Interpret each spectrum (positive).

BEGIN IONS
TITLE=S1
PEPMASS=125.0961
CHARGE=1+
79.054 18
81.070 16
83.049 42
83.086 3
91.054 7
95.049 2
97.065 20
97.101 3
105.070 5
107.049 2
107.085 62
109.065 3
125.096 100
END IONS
The ion is C8H13O+. Likely class: Organooxygen compounds. Confidence 1.00. Observed at 1.0 min.

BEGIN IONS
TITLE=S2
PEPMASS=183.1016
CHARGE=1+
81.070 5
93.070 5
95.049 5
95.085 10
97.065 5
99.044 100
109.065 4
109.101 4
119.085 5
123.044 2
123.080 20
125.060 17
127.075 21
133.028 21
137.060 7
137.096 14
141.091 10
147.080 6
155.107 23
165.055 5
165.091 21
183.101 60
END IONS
The ion is C10H15O3+. Confidence 1.00. Observed at 1.4 min.

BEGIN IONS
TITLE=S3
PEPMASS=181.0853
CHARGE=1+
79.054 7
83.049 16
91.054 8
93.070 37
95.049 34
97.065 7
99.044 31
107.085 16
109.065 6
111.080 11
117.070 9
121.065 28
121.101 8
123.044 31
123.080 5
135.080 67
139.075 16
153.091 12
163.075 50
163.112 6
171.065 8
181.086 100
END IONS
Fragment formulas: 163.075 C10H11O2+, 135.080 C9H11O+. The ion is C10H13O3+. Confidence 1.00. Observed at 1.2 min.

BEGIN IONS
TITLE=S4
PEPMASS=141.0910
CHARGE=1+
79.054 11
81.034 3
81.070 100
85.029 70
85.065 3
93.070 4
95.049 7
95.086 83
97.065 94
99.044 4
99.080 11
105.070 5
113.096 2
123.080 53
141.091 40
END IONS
The ion is C8H13O2+. Confidence 1.00. Observed at 1.3 min.
Chance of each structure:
- 3-(oxan-2-yl)propanoic acid, O=C(O)CCC1CCCCO1 as [M+H-H2O]+: 0.11
- Dimedone, CC1(C)CC(=O)CC(=O)C1 as [M+H]+: 0.10
- 5-(1-hydroxy-2-methylpropyl)oxolan-2-one, CC(C)C(O)C1CCC(=O)O1 as [M+H-H2O]+: 0.06
- not listed: 0.73

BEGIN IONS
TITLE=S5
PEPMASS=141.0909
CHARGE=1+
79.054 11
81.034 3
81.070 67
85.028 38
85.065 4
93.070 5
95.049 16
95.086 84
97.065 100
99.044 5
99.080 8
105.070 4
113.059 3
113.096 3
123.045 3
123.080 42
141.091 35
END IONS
The ion is C8H13O2+. Confidence 1.00. Observed at 1.4 min.
Chance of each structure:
- 3-(oxan-2-yl)propanoic acid, O=C(O)CCC1CCCCO1 as [M+H-H2O]+: 0.11
- Dimedone, CC1(C)CC(=O)CC(=O)C1 as [M+H]+: 0.10
- 5-(1-hydroxy-2-methylpropyl)oxolan-2-one, CC(C)C(O)C1CCC(=O)O1 as [M+H-H2O]+: 0.06
- not listed: 0.73

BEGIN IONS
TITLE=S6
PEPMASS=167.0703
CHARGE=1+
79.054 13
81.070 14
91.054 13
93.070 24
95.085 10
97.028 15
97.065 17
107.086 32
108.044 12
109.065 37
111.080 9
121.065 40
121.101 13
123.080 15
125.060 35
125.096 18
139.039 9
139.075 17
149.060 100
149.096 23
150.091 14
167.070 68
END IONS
The ion is C9H11O3+. Confidence 1.00. Observed at 1.0 min.

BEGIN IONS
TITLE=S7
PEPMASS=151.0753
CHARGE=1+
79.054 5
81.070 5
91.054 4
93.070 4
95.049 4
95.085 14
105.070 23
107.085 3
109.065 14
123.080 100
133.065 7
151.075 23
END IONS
The ion is C9H11O2+. Confidence 1.00. Observed at 1.4 min.

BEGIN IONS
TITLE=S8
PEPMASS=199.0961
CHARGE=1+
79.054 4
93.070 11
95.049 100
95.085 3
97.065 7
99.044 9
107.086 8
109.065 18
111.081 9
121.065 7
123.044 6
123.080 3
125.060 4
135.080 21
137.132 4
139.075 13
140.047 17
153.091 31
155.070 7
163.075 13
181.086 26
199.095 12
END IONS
Peaks explained: 181.086 C10H13O3+, 163.075 C10H11O2+, 153.091 C9H13O2+, 135.080 C9H11O+, 109.065 C7H9O+, 95.049 C6H7O+. Likely formula C10H14O4 ([M+H]+, ion C10H15O4+). Confidence 0.85. Observed at 1.2 min.

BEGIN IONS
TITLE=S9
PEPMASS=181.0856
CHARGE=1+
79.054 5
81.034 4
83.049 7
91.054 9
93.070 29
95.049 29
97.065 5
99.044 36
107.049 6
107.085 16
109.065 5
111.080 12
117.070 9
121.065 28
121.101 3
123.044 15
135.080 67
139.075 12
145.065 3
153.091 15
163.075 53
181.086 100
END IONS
Level 3: related to the [M+H-H2O]+ ion of 3,4-dihydroxyphenylglycol, OCC(O)c1ccc(O)c(O)c1, with +C2H4 (+28.0313 Da). Ion formula C10H13O3+. The formula is firmer than the structure. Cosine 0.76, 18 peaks. Observed at 1.3 min.

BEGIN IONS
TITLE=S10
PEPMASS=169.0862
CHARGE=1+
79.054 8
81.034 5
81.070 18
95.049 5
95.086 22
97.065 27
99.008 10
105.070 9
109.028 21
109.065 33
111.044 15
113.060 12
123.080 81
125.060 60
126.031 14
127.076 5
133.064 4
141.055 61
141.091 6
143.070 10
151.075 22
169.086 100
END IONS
The ion is C9H13O3+. Confidence 1.00. Observed at 1.4 min.

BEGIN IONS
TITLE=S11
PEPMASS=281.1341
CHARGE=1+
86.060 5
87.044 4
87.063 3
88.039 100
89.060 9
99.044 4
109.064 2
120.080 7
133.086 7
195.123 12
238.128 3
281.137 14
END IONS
Main product ions: 195.123 C8H19O5+, 133.086 C6H13O3+, 120.080 C8H10N+, 89.060 C4H9O2+, 88.039 C3H6NO2+, 86.060 C4H8NO+. Likely formula C10H20N2O7 ([M+H]+, ion C10H21N2O7+). Likely class: Carboxylic acids and derivatives. Confidence 0.95. Observed at 1.1 min.
Chance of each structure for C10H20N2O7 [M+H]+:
- 2-[2-[2-(2-carbamoyloxyethoxy)ethoxy]ethoxy]ethyl carbamate, NC(=O)OCCOCCOCCOCCOC(N)=O: 0.35
- NC(=O)NC(=O)OCCOCCOCCOCCO (in silico): 0.12
- not listed: 0.53

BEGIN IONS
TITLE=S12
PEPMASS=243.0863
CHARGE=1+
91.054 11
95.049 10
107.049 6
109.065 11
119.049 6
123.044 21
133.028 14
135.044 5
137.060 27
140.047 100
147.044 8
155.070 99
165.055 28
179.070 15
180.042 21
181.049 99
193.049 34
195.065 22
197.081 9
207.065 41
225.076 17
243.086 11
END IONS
Likely formula C11H14O6 ([M+H]+, ion C11H15O6+). Likely class: Organooxygen compounds. Confidence 1.00. Observed at 1.1 min.
Chance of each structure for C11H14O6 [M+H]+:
- 2,3-dihydroxy-1-(4-hydroxy-3,5-dimethoxyphenyl)propan-1-one, COc1cc(C(=O)C(O)CO)cc(OC)c1O: 0.48
- methyl 2-hydroxy-2-(4-hydroxy-3,5-dimethoxyphenyl)acetate, COC(=O)C(O)c1cc(OC)c(O)c(OC)c1: 0.04
- not listed: 0.48

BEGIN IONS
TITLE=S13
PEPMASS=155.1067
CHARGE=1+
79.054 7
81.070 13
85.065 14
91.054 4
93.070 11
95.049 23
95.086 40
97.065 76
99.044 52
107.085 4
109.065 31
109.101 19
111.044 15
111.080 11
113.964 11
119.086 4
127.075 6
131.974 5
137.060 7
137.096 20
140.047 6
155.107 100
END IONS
Fragments: 99.044 C5H7O2+, 97.065 C6H9O+. The ion is C9H15O2+. Confidence 1.00. Observed at 1.0 min.

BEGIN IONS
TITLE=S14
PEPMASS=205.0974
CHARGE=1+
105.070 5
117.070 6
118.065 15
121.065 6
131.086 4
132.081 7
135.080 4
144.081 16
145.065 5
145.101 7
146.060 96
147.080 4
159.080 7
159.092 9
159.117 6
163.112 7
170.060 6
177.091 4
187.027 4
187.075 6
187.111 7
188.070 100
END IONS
Fragment formulas: 188.070 C11H10NO2+, 159.092 C10H11N2+, 146.060 C9H8NO+, 144.081 C10H10N+, 132.081 C9H10N+, 118.065 C8H8N+. Tentative: Tryptophan (C11H12N2O2, [M+H]+), NC(Cc1c[nH]c2ccccc12)C(=O)O, or a close isomer. The spectrum does not separate it from O=C(O)CNCc1c[nH]c2ccccc12. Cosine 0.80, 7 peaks. Observed at 1.0 min.

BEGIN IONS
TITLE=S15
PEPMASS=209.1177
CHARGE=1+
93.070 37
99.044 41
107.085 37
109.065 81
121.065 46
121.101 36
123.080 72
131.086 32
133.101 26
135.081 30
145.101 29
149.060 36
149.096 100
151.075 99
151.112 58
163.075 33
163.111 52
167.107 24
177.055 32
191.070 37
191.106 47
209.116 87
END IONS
The ion is C12H17O3+. Confidence 1.00. Observed at 1.2 min.

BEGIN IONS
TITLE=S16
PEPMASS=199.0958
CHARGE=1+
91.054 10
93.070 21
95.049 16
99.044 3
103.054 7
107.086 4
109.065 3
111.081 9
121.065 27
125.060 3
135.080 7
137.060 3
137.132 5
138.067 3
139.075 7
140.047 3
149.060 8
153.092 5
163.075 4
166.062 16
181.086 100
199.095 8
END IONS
Likely formula C10H14O4 ([M+H]+, ion C10H15O4+). Confidence 0.91. Observed at 1.4 min.

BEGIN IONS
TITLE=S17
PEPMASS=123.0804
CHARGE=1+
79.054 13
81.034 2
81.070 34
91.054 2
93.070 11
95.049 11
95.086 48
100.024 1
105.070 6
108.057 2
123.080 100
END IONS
Fragment formulas: 105.070 C8H9+, 95.086 C7H11+, 95.049 C6H7O+, 93.070 C7H9+, 81.070 C6H9+, 79.054 C6H7+. The ion is C8H11O+. Confidence 1.00. Observed at 1.4 min.

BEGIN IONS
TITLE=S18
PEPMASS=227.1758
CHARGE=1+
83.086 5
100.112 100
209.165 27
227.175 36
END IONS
Peaks explained: 209.165 C12H21N2O+, 100.112 C6H14N+, 83.086 C6H11+. The ion is C12H23N2O2+. Confidence 1.00. Observed at 1.3 min.

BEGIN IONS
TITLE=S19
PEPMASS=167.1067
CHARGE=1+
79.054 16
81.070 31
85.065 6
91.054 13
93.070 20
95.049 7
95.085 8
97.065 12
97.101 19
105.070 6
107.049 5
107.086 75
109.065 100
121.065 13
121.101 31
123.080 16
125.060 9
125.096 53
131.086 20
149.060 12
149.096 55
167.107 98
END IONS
Peaks explained: 149.096 C10H13O+, 125.096 C8H13O+, 109.065 C7H9O+, 107.086 C8H11+. The ion is C10H15O2+. Confidence 1.00. Observed at 1.3 min.

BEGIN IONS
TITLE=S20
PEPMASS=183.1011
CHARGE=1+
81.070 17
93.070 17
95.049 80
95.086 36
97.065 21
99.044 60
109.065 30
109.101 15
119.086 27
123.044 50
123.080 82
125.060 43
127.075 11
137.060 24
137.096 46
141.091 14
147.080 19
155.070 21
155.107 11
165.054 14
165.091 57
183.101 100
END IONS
The ion is C10H15O3+. Confidence 1.00. Observed at 1.1 min.

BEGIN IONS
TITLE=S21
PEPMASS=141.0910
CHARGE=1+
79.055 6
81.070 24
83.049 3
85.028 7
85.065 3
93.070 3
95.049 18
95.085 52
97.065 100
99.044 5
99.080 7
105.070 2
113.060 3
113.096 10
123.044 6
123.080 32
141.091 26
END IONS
The ion is C8H13O2+. Confidence 1.00. Observed at 1.2 min.
Chance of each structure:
- 3-(oxan-2-yl)propanoic acid, O=C(O)CCC1CCCCO1 as [M+H-H2O]+: 0.22
- Dimedone, CC1(C)CC(=O)CC(=O)C1 as [M+H]+: 0.10
- 5-(1-hydroxy-2-methylpropyl)oxolan-2-one, CC(C)C(O)C1CCC(=O)O1 as [M+H-H2O]+: 0.06
- not listed: 0.62

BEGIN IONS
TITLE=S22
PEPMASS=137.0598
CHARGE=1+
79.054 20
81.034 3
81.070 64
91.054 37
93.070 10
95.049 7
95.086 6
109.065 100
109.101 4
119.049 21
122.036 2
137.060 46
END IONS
Peaks explained: 109.065 C7H9O+, 91.054 C7H7+, 81.070 C6H9+. The ion is C8H9O2+. Confidence 1.00. Observed at 1.3 min.

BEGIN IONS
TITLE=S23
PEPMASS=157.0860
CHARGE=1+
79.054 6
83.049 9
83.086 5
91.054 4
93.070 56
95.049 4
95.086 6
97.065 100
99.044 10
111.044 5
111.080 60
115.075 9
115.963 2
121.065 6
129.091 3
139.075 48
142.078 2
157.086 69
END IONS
Fragment formulas: 139.075 C8H11O2+, 111.080 C7H11O+, 97.065 C6H9O+, 93.070 C7H9+. Likely formula C8H12O3 ([M+H]+, ion C8H13O3+). Confidence 0.92. Observed at 1.1 min.
Chance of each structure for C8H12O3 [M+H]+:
- 4-(3-oxobutyl)oxolan-2-one, CC(=O)CCC1COC(=O)C1: 0.14
- 5-(3-oxobutyl)oxolan-2-one, CC(=O)CCC1CCC(=O)O1: 0.07
- 5,5-dimethyl-3,3a,6,6a-tetrahydrofuro[3,2-b]furan-2-one, CC1(C)CC2OC(=O)CC2O1: 0.06
- not listed: 0.73

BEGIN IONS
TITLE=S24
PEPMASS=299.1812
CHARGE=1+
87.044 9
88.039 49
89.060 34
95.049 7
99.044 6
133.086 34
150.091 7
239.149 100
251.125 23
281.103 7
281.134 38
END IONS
The ion is C11H27N2O7+. Another ion of the same compound would help confirm this. Confidence 0.98. Observed at 1.3 min.

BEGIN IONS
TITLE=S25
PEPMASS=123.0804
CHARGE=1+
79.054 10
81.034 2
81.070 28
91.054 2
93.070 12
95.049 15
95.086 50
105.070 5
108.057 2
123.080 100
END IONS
The ion is C8H11O+. Confidence 1.00. Observed at 1.2 min.

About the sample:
Source given for the study: Homo sapiens
Instrument: Q Exactive
Study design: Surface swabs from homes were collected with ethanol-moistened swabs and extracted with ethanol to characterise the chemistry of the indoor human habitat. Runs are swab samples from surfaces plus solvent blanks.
Setting: house
Material: surface swab
Extract: ethanol
Dataset: Homechem LCMS data
MassIVE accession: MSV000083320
